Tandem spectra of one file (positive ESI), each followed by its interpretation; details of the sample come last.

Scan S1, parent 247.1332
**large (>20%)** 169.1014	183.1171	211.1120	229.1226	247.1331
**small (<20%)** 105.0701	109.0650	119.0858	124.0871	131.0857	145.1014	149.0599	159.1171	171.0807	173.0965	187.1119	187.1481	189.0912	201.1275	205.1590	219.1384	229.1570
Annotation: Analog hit: 14-Hydroxy-Parthenolide | C=C1C(=O)OC2C1CCC(CO)=CCCC1(C)OC21 | [M+H]+ | delta -18.0106 | -H2O. Ion formula C15H19O3+. Treat the relationship as a lead only. tR 510 s.
Fragment ions: 247.1331: C15H19O3+ (precursor) | 229.1226: C15H17O2+ (H2O lost) | 219.1384: C14H19O2+ (CO lost) | 211.1120: C15H15O+ (2 H2O lost) | 201.1275: C14H17O+ (CH2O2 lost) | 189.0912: C12H13O2+ (C3H6O lost) | 187.1119: C13H15O+ (C2H4O2 lost) | 183.1171: C14H15+ (CH2O2 + H2O lost) | 173.0965: C12H13O+ (C3H6O2 lost) | 171.0807: C12H11O+ (C3H8O2 lost) | 169.1014: C13H13+ (C2H6O3 lost) | 159.1171: C12H15+ (C3H4O3 lost) | 149.0599: C9H9O2+ (C6H10O lost) | 145.1014: C11H13+ | 131.0857: C10H11+ | 119.0858: C9H11+ | 105.0701: C8H9+

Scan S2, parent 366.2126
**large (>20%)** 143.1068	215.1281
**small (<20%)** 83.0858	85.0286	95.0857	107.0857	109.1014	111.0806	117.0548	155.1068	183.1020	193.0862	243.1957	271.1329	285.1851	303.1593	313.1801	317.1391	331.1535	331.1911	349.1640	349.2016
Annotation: Ion C16H32NO8+, likely [M+NH4]+ of C16H28O8; structure open. tR 492 s.
Fragment ions: 243.1957: C14H27O3+ | 215.1281: C11H19O4+ | 193.0862: C11H13O3+ | 183.1020: C10H15O3+ | 155.1068: C9H15O2+ | 143.1068: C8H15O2+ | 117.0548: C5H9O3+ | 111.0806: C7H11O+ | 107.0857: C8H11+ | 95.0857: C7H11+ | 85.0286: C4H5O2+ | 83.0858: C6H11+

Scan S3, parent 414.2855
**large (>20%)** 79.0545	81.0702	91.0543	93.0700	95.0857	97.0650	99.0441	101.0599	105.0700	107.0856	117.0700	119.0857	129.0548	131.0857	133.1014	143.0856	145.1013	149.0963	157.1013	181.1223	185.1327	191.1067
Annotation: Composition C22H40NO6+; not identified further. tR 524 s.
Fragment ions: 191.1067: C12H15O2+ | 185.1327: C14H17+ | 181.1223: C11H17O2+ | 157.1013: C12H13+ | 149.0963: C10H13O+ | 145.1013: C11H13+ | 143.0856: C11H11+ | 131.0857: C10H11+ | 129.0548: C6H9O3+ | 119.0857: C9H11+ | 117.0700: C9H9+ | 107.0856: C8H11+ | 105.0700: C8H9+ | 101.0599: C5H9O2+ | 99.0441: C5H7O2+ | 97.0650: C6H9O+ | 95.0857: C7H11+ | 93.0700: C7H9+ | 91.0543: C7H7+ | 81.0702: C6H9+ | 79.0545: C6H7+

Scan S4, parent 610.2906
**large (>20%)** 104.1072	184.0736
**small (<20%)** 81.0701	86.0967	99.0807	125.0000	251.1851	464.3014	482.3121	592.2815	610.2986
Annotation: Formula only (level 4): C27H49NO10P2, [M+H]+. tR 463 s.
Fragment ions: 592.2815: C27H48NO9P2+ (H2O lost) | 482.3121: C26H44NO7+ | 184.0736: C5H15NO4P+ | 125.0000: C2H6O4P+ | 104.1072: C5H14NO+ | 86.0967: C5H12N+

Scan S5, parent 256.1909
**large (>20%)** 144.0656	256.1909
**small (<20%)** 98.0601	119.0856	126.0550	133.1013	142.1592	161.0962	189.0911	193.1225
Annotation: Ion C14H26NO3+, likely [M+H]+ of C14H25NO3; structure open. Class: Pyrrolidines. tR 466 s.
Fragment ions: 256.1909: C14H26NO3+ (precursor) | 193.1225: C12H17O2+ (C2H9NO lost) | 161.0962: C11H13O+ (C3H13NO2 lost) | 144.0656: C6H10NO3+ | 142.1592: C9H20N+ | 126.0550: C6H8NO2+ | 98.0601: C5H8NO+
Ranked candidates for C14H25NO3 [M+H]+: 1-(2-ethylhexyl)-6-oxopiperidine-3-carboxylic acid, CCCCC(CC)CN1CC(C(=O)O)CCC1=O 0.37 | 1-octan-2-yl-6-oxopiperidine-3-carboxylic acid, CCCCCCC(C)N1CC(C(=O)O)CCC1=O 0.05 | 1-octyl-6-oxopiperidine-3-carboxylic acid, CCCCCCCCN1CC(C(=O)O)CCC1=O 0.04 | other 0.54

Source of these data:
Source given for the study: Ocean Environmental Samples
Acquired on: Q Exactive
Method: Q Exactive
Project: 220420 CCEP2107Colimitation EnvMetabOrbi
Tags: Ocean
